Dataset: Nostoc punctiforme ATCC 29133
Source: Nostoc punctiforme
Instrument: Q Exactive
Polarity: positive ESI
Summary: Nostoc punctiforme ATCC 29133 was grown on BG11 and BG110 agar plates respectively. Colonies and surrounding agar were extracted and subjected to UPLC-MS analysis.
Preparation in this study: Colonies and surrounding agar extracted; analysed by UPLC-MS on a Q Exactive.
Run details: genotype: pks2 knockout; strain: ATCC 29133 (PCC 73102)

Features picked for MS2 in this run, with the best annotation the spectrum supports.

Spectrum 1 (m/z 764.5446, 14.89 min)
81.071[6.5%] C6H9+;83.086[5.4%] C6H11+;95.086[8.1%] C7H11+;97.102[5.5%] C7H13+;121.101[5.6%] C9H13+;
135.117[5.4%] C10H15+;184.074[12.0%] C5H15NO4P+;237.222[6.9%] C16H29O+;265.253[6.3%] C18H33O+;312.362[40.3%] C21H46N+;
313.366[12.1%];328.357[12.2%] C21H46NO+;575.504[100.0%] C37H67O4+;576.507[40.5%]
Interpretation: Level 4: C40H79NO10P+.

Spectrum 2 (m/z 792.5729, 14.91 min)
59.050[8.1%] C3H7O+;89.060[12.1%];95.086[7.5%] C7H11+;97.102[6.2%] C7H13+;109.102[5.8%] C8H13+;
133.087[9.1%];184.074[38.1%] C5H15NO4P+;265.253[8.7%] C18H33O+;298.348[11.4%] C20H44N+;312.362[100.0%] C21H46N+;
313.366[23.3%];332.331[10.2%] C23H42N+;603.536[52.8%] C39H71O4+;604.539[30.0%]
Interpretation: The ion is best explained as C42H83NO10P+.

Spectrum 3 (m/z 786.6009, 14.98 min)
184.074[100.0%] C5H15NO4P+;185.077[4.4%];298.348[8.0%] C20H44N+;312.363[32.2%] C21H46N+;313.366[7.8%];
360.363[26.1%] C25H46N+;361.366[10.1%]
Interpretation: PC 36:2, C44H84NO8P, [M+H]+; phosphatidylcholine by its class-specific fragments.

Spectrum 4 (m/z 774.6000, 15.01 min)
72.082[13.9%] C4H10N+;81.070[13.0%] C6H9+;83.086[13.1%] C6H11+;89.060[10.5%];95.086[19.3%] C7H11+;
170.058[16.0%] C4H13NO4P+;184.074[60.4%] C5H15NO4P+;265.254[12.1%] C18H33O+;298.348[18.8%] C20H44N+;312.363[100.0%] C21H46N+;
313.367[23.3%];603.537[56.5%] C39H71O4+;605.550[38.9%] C39H73O4+;606.555[18.0%]
Interpretation: Lipid: PC 35:1 (C43H84NO8P, [M+H]+).

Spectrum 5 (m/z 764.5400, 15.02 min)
81.071[6.9%] C6H9+;83.086[5.9%] C6H11+;95.086[8.4%] C7H11+;121.101[6.0%] C9H13+;184.073[10.1%] C5H15NO4P+;
237.221[7.3%] C16H29O+;265.253[7.7%] C18H33O+;298.347[9.2%] C20H44N+;311.258[5.0%] C19H35O3+;312.362[39.2%] C21H46N+;
313.366[12.5%];328.357[17.0%] C21H46NO+;575.504[100.0%] C37H67O4+;576.507[41.7%]
Interpretation: The ion is best explained as C40H79NO10P+.

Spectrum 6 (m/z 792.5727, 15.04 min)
59.050[5.7%] C3H7O+;89.061[9.7%];95.086[6.0%] C7H11+;133.086[8.0%];184.074[34.1%] C5H15NO4P+;
265.252[6.4%];298.347[25.8%] C20H44N+;299.351[5.8%];312.363[100.0%] C21H46N+;313.366[29.8%];
332.330[5.3%];339.289[5.9%] C21H39O3+;603.535[55.4%] C39H71O4+;604.539[23.9%]
Interpretation: The ion is best explained as C42H83NO10P+.

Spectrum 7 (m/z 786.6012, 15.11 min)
184.074[100.0%] C5H15NO4P+;185.077[4.0%];298.346[10.7%];312.363[31.9%] C21H46N+;313.366[9.2%];
360.363[28.5%] C25H46N+;361.366[8.8%]
Interpretation: phosphatidylcholine; PC 36:2; C44H84NO8P; [M+H]+. Only the total of carbons and double bonds is known.

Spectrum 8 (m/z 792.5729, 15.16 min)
59.050[9.5%] C3H7O+;89.060[18.5%];95.086[9.1%] C7H11+;109.102[7.6%] C8H13+;133.086[12.3%];
184.074[40.9%] C5H15NO4P+;265.253[12.7%] C18H33O+;298.347[34.4%] C20H44N+;299.349[8.5%];312.363[100.0%] C21H46N+;
313.366[24.9%];339.290[12.2%] C21H39O3+;603.535[77.1%] C39H71O4+;604.539[31.8%]
Interpretation: Formula only (level 4): ion C42H83NO10P+; adduct uncertain.

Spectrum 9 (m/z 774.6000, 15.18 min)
72.082[14.7%] C4H10N+;81.071[15.3%] C6H9+;95.086[19.4%] C7H11+;97.102[14.6%] C7H13+;109.102[15.5%] C8H13+;
170.058[27.5%] C4H13NO4P+;184.074[75.6%] C5H15NO4P+;265.252[16.3%] C18H33O+;298.347[26.8%] C20H44N+;312.363[100.0%] C21H46N+;
313.366[25.1%];603.536[76.1%] C39H71O4+;605.552[53.8%] C39H73O4+;606.553[22.2%]
Interpretation: phosphatidylcholine; PC 35:1; C43H84NO8P; [M+H]+. Only the total of carbons and double bonds is known.

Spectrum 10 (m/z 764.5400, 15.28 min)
81.071[5.5%] C6H9+;83.086[5.5%] C6H11+;95.086[7.1%] C7H11+;97.102[4.8%] C7H13+;121.102[4.4%] C9H13+;
135.117[4.7%] C10H15+;184.074[9.4%];237.221[7.2%] C16H29O+;265.252[6.8%] C18H33O+;298.347[7.1%] C20H44N+;
311.258[4.7%] C19H35O3+;312.363[10.0%] C21H46N+;575.504[100.0%] C37H67O4+;576.507[41.0%]
Interpretation: Lipid: PG 34:2 (C40H75O10P, [M+NH4]+). Sum composition; the individual chains are not resolved.

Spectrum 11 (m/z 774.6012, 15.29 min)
72.082[17.2%] C4H10N+;83.086[18.3%] C6H11+;89.060[30.8%];95.086[22.5%] C7H11+;109.102[18.1%] C8H13+;
133.086[18.9%];170.058[32.3%] C4H13NO4P+;184.074[100.0%] C5H15NO4P+;265.252[17.0%] C18H33O+;298.347[23.4%] C20H44N+;
312.363[50.0%] C21H46N+;603.536[79.3%] C39H71O4+;605.552[74.2%] C39H73O4+;606.555[32.3%]
Interpretation: phosphatidylcholine; PC 35:1; C43H84NO8P; [M+H]+. Sum composition; the individual chains are not resolved.

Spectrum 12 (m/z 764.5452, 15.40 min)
81.071[6.4%] C6H9+;83.086[5.8%] C6H11+;95.086[7.7%] C7H11+;97.102[4.8%] C7H13+;184.074[9.4%] C5H15NO4P+;
237.221[6.9%] C16H29O+;265.253[7.3%] C18H33O+;298.347[7.2%] C20H44N+;311.258[5.6%] C19H35O3+;312.362[23.2%] C21H46N+;
313.366[8.2%];326.378[12.7%] C22H48N+;575.504[100.0%] C37H67O4+;576.507[41.6%]
Interpretation: Precursor ion composition C40H79NO10P+; no structure assigned.

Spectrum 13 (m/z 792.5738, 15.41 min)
59.050[9.6%] C3H7O+;69.046[8.8%];89.060[19.7%];95.086[10.2%] C7H11+;133.086[13.5%];
184.074[39.1%] C5H15NO4P+;265.253[13.3%] C18H33O+;298.347[26.4%] C20H44N+;312.363[100.0%] C21H46N+;313.366[32.3%];
339.290[9.8%] C21H39O3+;424.378[9.6%] C26H50NO3+;603.535[80.9%] C39H71O4+;604.539[36.2%]
Interpretation: Precursor ion composition C42H83NO10P+; no structure assigned.

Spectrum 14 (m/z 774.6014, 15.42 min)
72.082[13.8%] C4H10N+;83.086[10.9%] C6H11+;89.060[14.1%];95.086[18.5%] C7H11+;97.102[11.6%] C7H13+;
170.058[18.0%] C4H13NO4P+;184.074[62.8%] C5H15NO4P+;265.252[12.9%] C18H33O+;298.347[26.6%] C20H44N+;312.362[100.0%] C21H46N+;
313.366[26.4%];603.536[48.9%] C39H71O4+;605.550[40.6%] C39H73O4+;606.553[18.6%]
Interpretation: [M+H]+ of PC 35:1, C43H84NO8P (rule-based lipid annotation).

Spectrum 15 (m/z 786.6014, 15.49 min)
184.074[100.0%] C5H15NO4P+;298.347[15.2%] C20H44N+;299.351[6.2%];312.362[30.8%] C21H46N+;313.366[8.9%]
Interpretation: PC 36:2, C44H84NO8P, [M+H]+; phosphatidylcholine by its class-specific fragments. Only the total of carbons and double bonds is known.

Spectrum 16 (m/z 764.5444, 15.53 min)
81.071[6.1%] C6H9+;83.086[5.6%] C6H11+;95.086[7.1%] C7H11+;135.117[5.3%] C10H15+;184.074[7.6%] C5H15NO4P+;
237.221[6.7%] C16H29O+;265.252[7.1%] C18H33O+;298.347[9.6%] C20H44N+;312.362[39.2%] C21H46N+;313.366[14.7%];
326.378[31.6%] C22H48N+;328.357[9.4%] C21H46NO+;575.504[100.0%] C37H67O4+;576.507[38.0%]
Interpretation: Formula only (level 4): ion C40H79NO10P+; adduct uncertain.

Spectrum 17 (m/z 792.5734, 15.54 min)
69.046[6.0%];89.060[10.3%];133.086[7.9%];184.074[24.2%] C5H15NO4P+;265.252[7.2%] C18H33O+;
298.347[24.0%] C20H44N+;312.363[100.0%] C21H46N+;313.366[28.1%];326.379[7.4%] C22H48N+;339.290[6.1%] C21H39O3+;
423.378[6.9%];424.380[9.1%] C26H50NO3+;603.535[49.0%] C39H71O4+;604.538[21.9%]
Interpretation: Level 4: C42H83NO10P+.

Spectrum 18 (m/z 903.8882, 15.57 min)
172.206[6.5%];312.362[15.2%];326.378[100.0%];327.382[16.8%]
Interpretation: No confident match or formula.

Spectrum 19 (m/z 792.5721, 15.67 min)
59.050[9.4%] C3H7O+;73.066[8.8%] C4H9O+;81.071[9.0%] C6H9+;89.061[10.9%];95.086[9.6%] C7H11+;
109.102[9.7%] C8H13+;184.074[39.0%] C5H15NO4P+;265.253[16.9%] C18H33O+;312.362[9.4%] C21H46N+;326.378[100.0%] C22H48N+;
327.382[23.8%];339.289[11.1%];603.536[90.7%] C39H71O4+;604.539[39.8%]
Interpretation: Formula only (level 4): ion C42H83NO10P+; adduct uncertain.

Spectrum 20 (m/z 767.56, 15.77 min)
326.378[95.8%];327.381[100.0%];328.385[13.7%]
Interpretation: Unassigned.

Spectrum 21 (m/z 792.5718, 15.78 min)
69.071[4.5%] C5H9+;73.066[7.6%] C4H9O+;83.086[7.1%] C6H11+;89.060[11.0%];95.086[8.6%] C7H11+;
109.101[6.9%] C8H13+;133.086[8.3%];184.074[33.9%] C5H15NO4P+;265.253[9.0%] C18H33O+;326.378[100.0%] C22H48N+;
327.383[28.1%];339.291[8.9%] C21H39O3+;603.536[70.7%] C39H71O4+;604.540[38.4%]
Interpretation: Level 4: C42H83NO10P+.

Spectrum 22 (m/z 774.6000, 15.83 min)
72.081[17.7%] C4H10N+;81.071[15.4%] C6H9+;83.086[14.1%] C6H11+;95.086[30.3%] C7H11+;109.102[15.4%] C8H13+;
121.102[14.6%] C9H13+;170.058[28.2%] C4H13NO4P+;184.074[81.5%] C5H15NO4P+;265.253[19.2%] C18H33O+;326.378[100.0%] C22H48N+;
327.382[31.2%];603.536[97.1%] C39H71O4+;605.550[62.9%] C39H73O4+;606.554[24.2%]
Interpretation: Level 3: PC 35:1 | C43H84NO8P | [M+H]+.

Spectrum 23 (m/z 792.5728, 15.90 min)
59.050[7.6%] C3H7O+;81.071[6.5%] C6H9+;83.086[6.1%] C6H11+;89.061[12.3%];95.086[10.6%] C7H11+;
97.102[7.9%] C7H13+;133.086[8.9%];184.074[37.1%] C5H15NO4P+;265.253[12.2%] C18H33O+;326.378[100.0%] C22H48N+;
327.382[23.7%];339.289[9.9%] C21H39O3+;603.535[81.7%] C39H71O4+;604.539[31.0%]
Interpretation: Formula only (level 4): ion C42H83NO10P+; adduct uncertain.

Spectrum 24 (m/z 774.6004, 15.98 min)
72.082[20.3%] C4H10N+;81.071[20.8%] C6H9+;83.086[19.8%] C6H11+;95.086[29.9%] C7H11+;97.102[19.4%] C7H13+;
109.102[19.5%] C8H13+;170.058[36.7%] C4H13NO4P+;184.074[100.0%] C5H15NO4P+;265.253[27.3%] C18H33O+;326.378[97.9%] C22H48N+;
327.382[30.7%];603.537[94.9%] C39H71O4+;605.551[87.8%] C39H73O4+;606.553[39.9%]
Interpretation: Fragments are those of a phosphatidylcholine. Mass fits PC 35:1, C43H84NO8P, as [M+H]+. Only the total of carbons and double bonds is known.

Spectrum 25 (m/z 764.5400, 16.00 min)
326.378[100.0%] C22H48N+;575.504[38.8%] C37H67O4+;576.507[16.0%]
Interpretation: Level 4: C40H79NO10P+.

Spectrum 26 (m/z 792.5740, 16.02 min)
59.050[11.5%] C3H7O+;89.060[20.0%];95.086[10.9%] C7H11+;133.086[12.4%];184.074[35.1%] C5H15NO4P+;
265.253[15.0%] C18H33O+;326.378[69.2%] C22H48N+;327.381[18.2%];339.290[11.7%] C21H39O3+;340.394[13.4%] C23H50N+;
383.308[9.0%];397.323[9.3%];603.535[100.0%] C39H71O4+;604.539[42.5%]
Interpretation: Formula only (level 4): ion C42H83NO10P+; adduct uncertain.

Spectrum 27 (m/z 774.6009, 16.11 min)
72.082[26.3%] C4H10N+;81.071[18.4%] C6H9+;83.086[17.8%] C6H11+;95.086[30.4%] C7H11+;97.102[18.4%] C7H13+;
109.102[23.2%] C8H13+;170.058[38.4%] C4H13NO4P+;184.074[100.0%] C5H15NO4P+;265.253[20.4%] C18H33O+;326.378[50.0%] C22H48N+;
383.309[17.8%];603.536[87.7%] C39H71O4+;605.551[89.6%] C39H73O4+;606.554[34.7%]
Interpretation: [M+H]+ of PC 35:1, C43H84NO8P (rule-based lipid annotation). Only the total of carbons and double bonds is known.

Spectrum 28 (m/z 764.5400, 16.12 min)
81.071[6.0%] C6H9+;83.086[5.3%] C6H11+;95.086[6.1%] C7H11+;97.102[4.5%] C7H13+;109.102[5.5%] C8H13+;
121.102[5.2%] C9H13+;184.074[5.9%] C5H15NO4P+;237.222[6.9%] C16H29O+;265.253[7.5%] C18H33O+;311.259[5.5%] C19H35O3+;
326.378[24.1%] C22H48N+;340.394[10.3%] C23H50N+;575.504[100.0%] C37H67O4+;576.507[44.0%]
Interpretation: The ion is best explained as C40H79NO10P+.

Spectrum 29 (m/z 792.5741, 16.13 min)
59.050[10.3%] C3H7O+;69.034[12.9%] C4H5O+;89.060[15.1%];95.086[10.4%] C7H11+;155.070[12.6%] C8H11O3+;
184.074[28.2%] C5H15NO4P+;265.253[11.7%] C18H33O+;326.378[24.4%] C22H48N+;339.290[10.6%] C21H39O3+;340.394[100.0%] C23H50N+;
383.309[14.1%];397.324[10.3%];603.535[90.6%] C39H71O4+;604.539[38.0%]
Interpretation: The ion is best explained as C42H83NO10P+.

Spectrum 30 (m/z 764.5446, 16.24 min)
81.071[4.9%] C6H9+;83.086[4.3%] C6H11+;95.086[6.4%] C7H11+;97.102[4.3%] C7H13+;121.102[4.7%] C9H13+;
135.117[5.1%] C10H15+;184.074[5.9%];237.222[5.6%] C16H29O+;265.253[6.0%] C18H33O+;311.258[4.9%] C19H35O3+;
312.362[5.8%] C21H46N+;340.394[18.7%] C23H50N+;575.504[100.0%] C37H67O4+;576.507[38.5%]
Interpretation: Level 3: PG 34:2 | C40H75O10P | [M+NH4]+.
